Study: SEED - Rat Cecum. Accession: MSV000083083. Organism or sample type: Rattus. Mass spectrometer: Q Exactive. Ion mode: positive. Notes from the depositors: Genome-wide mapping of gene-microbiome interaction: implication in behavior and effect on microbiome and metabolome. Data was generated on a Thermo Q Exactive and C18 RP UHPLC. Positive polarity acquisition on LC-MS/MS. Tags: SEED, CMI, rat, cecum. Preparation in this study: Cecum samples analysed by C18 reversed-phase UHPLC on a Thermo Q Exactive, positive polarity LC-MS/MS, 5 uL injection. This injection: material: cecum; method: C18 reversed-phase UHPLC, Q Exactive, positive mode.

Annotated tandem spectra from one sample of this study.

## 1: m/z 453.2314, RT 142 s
55.9057 : 4% | 70.0654 : 10% (C4H8N+) | 72.0813 : 6% (C4H10N+) | 84.0444 : 6% (C4H6NO+) | 84.0810 : 7% (C5H10N+) | 86.0962 : 37% (C5H12N+) | 110.0710 : 19% (C5H8N3+) | 120.0817 : 5% | 149.0692 : 4% (C6H10N2NaO+) | 324.1887 : 73% (C14H27N3NaO4+) | 324.2217 : 7% | 344.0473 : 5% | 408.2658 : 5% | 418.8038 : 5% | 453.2314 : 100% (C19H34N4NaO7+ precursor)
-> C19H34N4NaO7+; most likely C19H34N4O7 as [M+Na]+. No structure assigned. Another ion of the same compound would help confirm this.

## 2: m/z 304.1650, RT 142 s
72.0810 : 100% (C4H10N+ valine immonium) | 84.0805 : 4% (C5H10N+) | 86.0965 : 4% (C5H12N+) | 110.0711 : 5% (C5H8N3+) | 132.0804 : 5% (C9H10N+) | 146.0602 : 5% (C9H8NO+) | 159.0920 : 7% (C10H11N2+ tryptophan immonium) | 188.0704 : 90% (C11H10NO2+) | 205.0971 : 55% (C11H13N2O2+) | 304.1655 : 18% (C16H22N3O3+ precursor)
-> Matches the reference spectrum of Val-trp. Formula C16H21N3O3, ion [M+H]+, structure C(c1c[nH]c2ccccc12)C(NC(=O)C(N)C(C)C)C(=O)O. (Organic acids and derivatives / Carboxylic acids and derivatives)

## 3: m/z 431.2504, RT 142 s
70.0653 : 8% (C4H8N+) | 72.0810 : 31% (C4H10N+) | 84.0442 : 4% (C4H6NO+) | 86.0965 : 100% (C5H12N+) | 144.0653 : 4% (C6H10NO3+) | 183.1124 : 9% (C9H15N2O2+) | 185.1655 : 8% (C10H21N2O+) | 201.1231 : 20% (C9H17N2O3+) | 203.1394 : 22% (C9H19N2O3+) | 229.1185 : 10% (C10H17N2O4+)
-> C19H35N4O7+; most likely C19H34N4O7 as [M+H]+. No structure assigned.

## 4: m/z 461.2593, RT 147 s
70.0654 : 12% (C4H8N+) | 72.0810 : 23% (C4H10N+) | 74.0601 : 6% (C3H8NO+) | 84.0445 : 4% (C4H6NO+) | 84.0806 : 6% (C5H10N+) | 86.0965 : 100% (C5H12N+) | 102.0549 : 13% (C4H8NO2+) | 110.0711 : 8% (C5H8N3+) | 129.1020 : 5% (C6H13N2O+) | 132.1015 : 17% (C6H14NO2+) | 147.0766 : 12% (C5H11N2O3+) | 173.1281 : 22% (C8H17N2O2+) | 183.1125 : 10% (C9H15N2O2+) | 197.1285 : 5% (C10H17N2O2+) | 201.1229 : 28% (C9H17N2O3+) | 215.1381 : 9% (C10H19N2O3+) | 217.0826 : 5% (C8H13N2O5+) | 243.1344 : 17% (C11H19N2O4+) | 261.1439 : 6% (C11H21N2O5+)
-> C20H37N4O8+; most likely C20H36N4O8 as [M+H]+. No structure assigned.

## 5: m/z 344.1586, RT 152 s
70.0654 : 42% (C4H8N+) | 72.0810 : 11% (C4H10N+) | 84.0809 : 12% (C5H10N+) | 86.0600 : 7% (C4H8NO+) | 86.0966 : 49% (C5H12N+) | 129.1014 : 9% (C6H13N2O+) | 169.1335 : 9% (C9H17N2O+) | 188.0687 : 46% (C9H11NNaO2+) | 197.0905 : 51% (C7H14N2NaO3+) | 344.1583 : 100% (C16H23N3NaO4+ precursor)
-> C16H23N3NaO4+; most likely C16H23N3O4 as [M+Na]+. No structure assigned.

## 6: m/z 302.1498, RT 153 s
70.0654 : 29% (C4H8N+) | 72.0809 : 5% (C4H10N+) | 86.0964 : 12% (C5H12N+) | 114.0548 : 19% (C5H8NO2+) | 116.0704 : 21% (C5H10NO2+) | 130.0650 : 15% (C9H8N+) | 132.0802 : 18% (C9H10N+) | 144.0809 : 15% (C10H10N+) | 159.0917 : 100% (C10H11N2+) | 170.0598 : 26% (C11H8NO+) | 172.0758 : 8% (C11H10NO+) | 285.1228 : 40% (C16H17N2O3+) | 302.1506 : 4% (C16H20N3O3+ precursor)
-> [M+H]+ of C16H19N3O3: trp-pro, NC(Cc1c[nH]c2ccccc12)C(=O)N1CCCC1C(=O)O, or an isomer much like it. Class: Carboxylic acids and derivatives.
Ranked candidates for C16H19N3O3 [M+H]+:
  trp-pro, NC(Cc1c[nH]c2ccccc12)C(=O)N1CCCC1C(=O)O (0.93)
  other (0.07)

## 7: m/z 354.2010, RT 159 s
70.0653 : 3% (C4H8N+) | 72.0813 : 2% (C4H10N+) | 84.0809 : 3% (C5H10N+) | 86.0965 : 4% (C5H12N+) | 110.0713 : 4% (C5H8N3+) | 120.0810 : 2% (C8H10N+) | 128.0318 : 11% (C3H7NNaO3+) | 129.1014 : 3% (C6H13N2O+) | 154.0840 : 5% (C6H13NNaO2+) | 195.1098 : 5% (C8H16N2NaO2+) | 211.1063 : 4% | 241.1158 : 47% (C9H18N2NaO4+) | 259.1505 : 2% (C11H24NaO5+) | 307.1285 : 2% | 324.1912 : 2% | 339.3149 : 2% | 348.6745 : 2% | 354.2000 : 100% (C15H29N3NaO5+ precursor)
-> C15H29N3NaO5+; most likely C15H29N3O5 as [M+Na]+. No structure assigned.
Ranked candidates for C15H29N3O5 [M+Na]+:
  Ile-Ser-Ile, CCC(C)C(N)C(=O)NC(CO)C(=O)NC(C(=O)O)C(C)CC (0.12)
  other (0.88)

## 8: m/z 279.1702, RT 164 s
70.0654 : 15% (C4H8N+) | 86.0965 : 100% (C5H12N+) | 120.0807 : 63% (C8H10N+) | 166.0862 : 11% (C9H12NO2+) | 279.1706 : 4% (C15H23N2O3+ precursor)
-> [M+H]+ of H-Leu-Phe-OH (C15H22N2O3); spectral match. CC(C)CC(N)C(=O)NC(Cc1ccccc1)C(=O)O Regioisomers cannot be ruled out by MS2. Compound class: Carboxylic acids and derivatives.
